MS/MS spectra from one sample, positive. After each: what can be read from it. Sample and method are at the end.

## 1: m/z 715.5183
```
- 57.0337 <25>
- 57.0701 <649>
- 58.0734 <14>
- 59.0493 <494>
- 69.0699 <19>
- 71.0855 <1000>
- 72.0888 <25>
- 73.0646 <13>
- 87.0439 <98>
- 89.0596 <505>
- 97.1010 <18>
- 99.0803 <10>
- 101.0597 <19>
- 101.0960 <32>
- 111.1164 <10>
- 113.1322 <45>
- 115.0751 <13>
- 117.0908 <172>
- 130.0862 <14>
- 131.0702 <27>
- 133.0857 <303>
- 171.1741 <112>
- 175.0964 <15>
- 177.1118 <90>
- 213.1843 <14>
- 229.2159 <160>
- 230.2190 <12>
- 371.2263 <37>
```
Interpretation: The ion is C36H75O13+. Class: Organooxygen compounds. Observed at 423 s.
Fragment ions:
  m/z 229.2159 C14H29O2+
  m/z 177.1118 C8H17O4+
  m/z 171.1741 C11H23O+
  m/z 117.0908 C6H13O2+
  m/z 113.1322 C8H17+
  m/z 89.0596 C4H9O2+
  m/z 87.0439 C4H7O2+
  m/z 71.0855 C5H11+
  m/z 59.0493 C3H7O+
  m/z 57.0701 C4H9+

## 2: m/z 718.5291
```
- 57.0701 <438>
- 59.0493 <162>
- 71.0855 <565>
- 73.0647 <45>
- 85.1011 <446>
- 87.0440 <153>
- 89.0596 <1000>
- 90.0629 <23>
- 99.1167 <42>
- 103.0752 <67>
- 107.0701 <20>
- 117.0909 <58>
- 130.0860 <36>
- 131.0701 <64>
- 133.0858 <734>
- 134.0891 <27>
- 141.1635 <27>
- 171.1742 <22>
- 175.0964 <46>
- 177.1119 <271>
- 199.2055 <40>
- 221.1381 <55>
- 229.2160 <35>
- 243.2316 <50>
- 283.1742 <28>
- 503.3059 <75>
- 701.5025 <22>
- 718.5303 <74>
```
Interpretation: Likely formula C35H72O13 ([M+NH4]+, ion C35H76NO13+). Class: Organooxygen compounds. Observed at 415 s.
Candidates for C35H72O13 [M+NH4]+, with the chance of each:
  CCCCCCCCCCCOCCOCCOCCOCCOCCOCCOCCOCCOCCOCCOCCOCCO: 0.48
  something else: 0.52
Fragment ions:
  m/z 718.5303 precursor
  m/z 503.3059 C22H47O12+
  m/z 243.2316 C15H31O2+
  m/z 221.1381 C10H21O5+
  m/z 177.1119 C8H17O4+
  m/z 175.0964 C8H15O4+
  m/z 131.0701 C6H11O3+
  m/z 117.0909 C6H13O2+
  m/z 103.0752 C5H11O2+
  m/z 99.1167 C7H15+
  m/z 89.0596 C4H9O2+
  m/z 87.0440 C4H7O2+
  m/z 85.1011 C6H13+
  m/z 73.0647 C4H9O+
  m/z 71.0855 C5H11+
  m/z 59.0493 C3H7O+
  m/z 57.0701 C4H9+

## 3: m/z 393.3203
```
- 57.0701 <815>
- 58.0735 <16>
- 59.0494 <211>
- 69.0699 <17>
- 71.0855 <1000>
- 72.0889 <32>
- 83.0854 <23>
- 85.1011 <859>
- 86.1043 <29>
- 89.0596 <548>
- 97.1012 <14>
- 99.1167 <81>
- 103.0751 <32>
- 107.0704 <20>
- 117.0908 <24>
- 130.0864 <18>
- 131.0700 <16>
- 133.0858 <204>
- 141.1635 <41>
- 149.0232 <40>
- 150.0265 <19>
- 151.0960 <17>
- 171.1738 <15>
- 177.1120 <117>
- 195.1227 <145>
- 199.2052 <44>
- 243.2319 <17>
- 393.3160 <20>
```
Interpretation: The ion is C21H45O6+. Class: Organooxygen compounds. Observed at 420 s.
Fragment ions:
  m/z 393.3160 precursor
  m/z 199.2052 C13H27O+ (C8H18O5 lost)
  m/z 195.1227 C8H19O5+ (C13H26O lost)
  m/z 141.1635 C10H21+
  m/z 99.1167 C7H15+
  m/z 85.1011 C6H13+
  m/z 71.0855 C5H11+
  m/z 59.0494 C3H7O+
  m/z 57.0701 C4H9+

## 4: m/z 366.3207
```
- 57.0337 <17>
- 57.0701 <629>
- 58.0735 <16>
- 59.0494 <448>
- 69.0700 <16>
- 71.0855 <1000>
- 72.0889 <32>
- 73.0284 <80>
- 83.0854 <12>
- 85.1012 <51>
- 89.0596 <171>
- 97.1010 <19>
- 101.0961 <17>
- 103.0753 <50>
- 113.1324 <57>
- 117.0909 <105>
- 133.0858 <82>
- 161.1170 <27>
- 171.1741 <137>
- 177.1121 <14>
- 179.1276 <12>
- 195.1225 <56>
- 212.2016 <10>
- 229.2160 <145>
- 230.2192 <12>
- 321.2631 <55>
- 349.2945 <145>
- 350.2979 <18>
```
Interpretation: Likely formula C19H40O5 ([M+NH4]+, ion C19H44NO5+). Observed at 411 s.
Candidates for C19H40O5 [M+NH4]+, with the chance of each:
  2-[2-[2-(2-undecoxyethoxy)ethoxy]ethoxy]ethanol, CCCCCCCCCCCOCCOCCOCCOCCO: 0.11
  something else: 0.89
Fragment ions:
  m/z 349.2945 C19H41O5+ (NH3 lost)
  m/z 321.2631 C17H37O5+ (C2H7N lost)
  m/z 195.1225 C8H19O5+ (C11H25N lost)
  m/z 171.1741 C11H23O+ (C8H21NO4 lost)
  m/z 117.0909 C6H13O2+
  m/z 113.1324 C8H17+
  m/z 103.0753 C5H11O2+
  m/z 85.1012 C6H13+
  m/z 73.0284 C3H5O2+
  m/z 71.0855 C5H11+
  m/z 59.0494 C3H7O+
  m/z 57.0701 C4H9+

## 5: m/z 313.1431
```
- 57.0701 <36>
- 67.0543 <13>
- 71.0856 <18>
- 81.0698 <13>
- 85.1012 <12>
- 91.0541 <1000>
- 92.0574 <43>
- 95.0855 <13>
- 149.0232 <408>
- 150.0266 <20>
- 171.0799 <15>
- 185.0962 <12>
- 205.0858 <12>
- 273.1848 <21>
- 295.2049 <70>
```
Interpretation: The ion is C19H21O4+. Class: Benzene and substituted derivatives. Observed at 413 s.
Fragment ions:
  m/z 149.0232 C8H5O3+ (C11H16O lost)
  m/z 91.0541 C7H7+

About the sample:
Source given for the study: built environment
Instrument: Q Exactive
Setting: office building
Method: C18 positive ESI Q Exactive Plus
Extract: 50% ethanol
Surface location: water_fountain
Material: metal surface swab
Project: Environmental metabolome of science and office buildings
